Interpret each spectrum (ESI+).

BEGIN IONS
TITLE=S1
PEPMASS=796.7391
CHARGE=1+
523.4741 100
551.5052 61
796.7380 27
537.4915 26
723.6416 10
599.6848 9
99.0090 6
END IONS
Lipid: TG 46:0 (C49H94O6, [M+NH4]+). RT 1028 s.

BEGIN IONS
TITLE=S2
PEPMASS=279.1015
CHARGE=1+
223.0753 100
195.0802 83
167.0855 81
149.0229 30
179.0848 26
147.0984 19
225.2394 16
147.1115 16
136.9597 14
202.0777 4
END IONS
Peaks explained: 223.0753 C15H11O2+, 195.0802 C14H11O+, 167.0855 C13H11+, 149.0229 C8H5O3+. Composition C18H15O3+; not identified further. RT 1169 s.

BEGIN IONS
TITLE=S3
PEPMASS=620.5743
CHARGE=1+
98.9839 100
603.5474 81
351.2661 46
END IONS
Peaks explained: 603.5474 C36H76O4P+, 98.9839 H4O4P+. Best ion formula, uncertain: C36H79NO4P+. RT 913 s.

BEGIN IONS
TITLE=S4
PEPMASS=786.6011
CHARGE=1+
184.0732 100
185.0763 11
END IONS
Level 3: PC 36:2 | C44H84NO8P | [M+H]+. RT 784 s.

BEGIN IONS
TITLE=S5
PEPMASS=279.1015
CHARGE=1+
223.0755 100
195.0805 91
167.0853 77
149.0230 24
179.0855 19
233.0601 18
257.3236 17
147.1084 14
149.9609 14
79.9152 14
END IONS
Composition C18H15O3+; not identified further. RT 1120 s.

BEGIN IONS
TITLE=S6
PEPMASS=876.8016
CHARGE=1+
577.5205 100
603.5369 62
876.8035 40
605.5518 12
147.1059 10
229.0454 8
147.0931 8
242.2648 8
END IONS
[M+NH4]+ of TG 52:2, C55H102O6 (rule-based lipid annotation). Only the total of carbons and double bonds is known. RT 1040 s.

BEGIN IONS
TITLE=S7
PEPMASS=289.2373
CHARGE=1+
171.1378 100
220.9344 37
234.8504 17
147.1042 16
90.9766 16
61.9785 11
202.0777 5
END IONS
Likely formula C16H32O4 ([M+H]+, ion C16H33O4+). RT 1377 s.
Chance of each structure for C16H32O4 [M+H]+: 2-(2-butoxyethoxy)ethyl octanoate, CCCCCCCC(=O)OCCOCCOCCCC: 0.13; 2-(2-butoxyethoxy)ethyl 2-ethylhexanoate, CCCCOCCOCCOC(=O)C(CC)CCCC: 0.13; not listed: 0.74

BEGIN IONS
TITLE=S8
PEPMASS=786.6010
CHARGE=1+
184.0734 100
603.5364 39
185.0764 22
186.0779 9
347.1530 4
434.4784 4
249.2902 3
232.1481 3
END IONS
PC 36:2, C44H84NO8P, [M+H]+; phosphatidylcholine by its class-specific fragments. Only the total of carbons and double bonds is known. RT 760 s.

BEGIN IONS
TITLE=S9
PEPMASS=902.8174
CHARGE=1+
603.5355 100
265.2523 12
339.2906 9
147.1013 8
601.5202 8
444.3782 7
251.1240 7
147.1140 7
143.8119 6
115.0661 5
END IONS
Main product ions: 265.2523 C18H33O+, 147.1013 C7H15O3+. [M+NH4]+ of TG 54:3, C57H104O6 (rule-based lipid annotation). Sum composition; the individual chains are not resolved. RT 1040 s.

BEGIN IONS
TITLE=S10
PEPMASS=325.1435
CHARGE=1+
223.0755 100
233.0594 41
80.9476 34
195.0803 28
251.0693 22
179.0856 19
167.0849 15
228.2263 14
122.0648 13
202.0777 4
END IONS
Main product ions: 223.0755 C15H11O2+, 195.0803 C14H11O+. Likely formula C20H20O4 ([M+H]+, ion C20H21O4+). RT 1085 s.
Chance of each structure for C20H20O4 [M+H]+: diethyl (E)-2,3-diphenylbut-2-enedioate, CCOC(=O)C(=C(C(=O)OCC)c1ccccc1)c1ccccc1: 0.17; not listed: 0.83

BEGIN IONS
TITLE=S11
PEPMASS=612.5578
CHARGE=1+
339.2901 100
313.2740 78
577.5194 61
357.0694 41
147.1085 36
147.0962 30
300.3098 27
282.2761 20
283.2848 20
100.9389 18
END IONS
Peaks explained: 577.5194 C37H69O4+, 313.2740 C19H37O3+. Lipid: DG 16:0_18:1 (C37H70O5, [M+NH4]+). RT 862 s.

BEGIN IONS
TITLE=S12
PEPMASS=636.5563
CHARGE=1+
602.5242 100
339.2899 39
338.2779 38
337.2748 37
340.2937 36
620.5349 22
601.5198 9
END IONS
Composition C39H74NO5+; not identified further. RT 816 s.

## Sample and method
Mass spectrometer: Orbitrap ID-X
Preparation in this study: Reverse phase Acquity HSS T3 column (2.1x150 mm, 1.8 um), ACN/water and IPA/ACN with ammonium formate and formic acid, 23 min gradient; Orbitrap ID-X, positive mode, MSn with ion trap MS3.
Method: reverse phase, positive mode, MS/MS without DDA, Orbitrap ID-X
Run type: pooled QC
Study: Komagataella phaffii lipids RP IDX
Accession: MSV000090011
